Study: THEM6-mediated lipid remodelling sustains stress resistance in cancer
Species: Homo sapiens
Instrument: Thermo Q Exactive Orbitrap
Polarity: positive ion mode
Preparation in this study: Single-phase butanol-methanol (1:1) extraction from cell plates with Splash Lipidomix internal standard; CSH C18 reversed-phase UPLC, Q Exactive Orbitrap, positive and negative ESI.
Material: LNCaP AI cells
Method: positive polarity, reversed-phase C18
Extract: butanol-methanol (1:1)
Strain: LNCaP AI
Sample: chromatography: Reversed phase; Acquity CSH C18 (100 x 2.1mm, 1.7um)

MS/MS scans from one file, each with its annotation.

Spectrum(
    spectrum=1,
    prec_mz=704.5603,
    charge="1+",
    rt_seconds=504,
    peaks=[(184.0737,100,"C5H15NO4P+"),(563.5034,13,"C36H67O4+")]
)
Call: Lipid: PC O-31:1 (C39H78NO7P, [M+H]+). Only the total of carbons and double bonds is known.

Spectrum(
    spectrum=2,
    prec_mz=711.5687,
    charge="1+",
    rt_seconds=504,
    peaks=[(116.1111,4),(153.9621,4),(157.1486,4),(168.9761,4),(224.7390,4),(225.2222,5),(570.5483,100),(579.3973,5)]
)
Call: Unknown.

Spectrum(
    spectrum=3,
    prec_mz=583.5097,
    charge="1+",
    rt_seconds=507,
    peaks=[(67.0544,18,"C5H7+"),(69.0337,35,"C4H5O+"),(83.0858,21,"C6H11+"),(93.0700,26,"C7H9+"),(95.0859,53,"C7H11+"),(97.0653,18,"C6H9O+"),(107.0852,18,"C8H11+"),(121.1010,29,"C9H13+"),(135.1164,24,"C10H15+"),(279.2699,100,"C19H35O+")]
)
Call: Formula only (level 4): C39H66O3, [M+H]+.

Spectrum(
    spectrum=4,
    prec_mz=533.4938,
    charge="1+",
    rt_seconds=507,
    peaks=[(59.9897,53),(71.0856,46,"C5H11+"),(95.0854,77,"C7H11+"),(97.1010,61,"C7H13+"),(112.8693,54),(121.1015,60,"C9H13+"),(279.2683,100,"C19H35O+"),(345.0966,55),(447.9885,58)]
)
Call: Ion formula C35H65O3+; adduct and structure open. Confidence 0.96.

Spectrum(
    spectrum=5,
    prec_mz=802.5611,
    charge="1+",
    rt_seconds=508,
    peaks=[(184.0743,38),(289.2882,8,"C21H37+"),(315.9608,6),(443.2959,6),(617.5530,100,"C40H73O4+")]
)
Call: Lipid: PS 37:2 (C43H80NO10P, [M+H]+). Sum composition; the individual chains are not resolved.
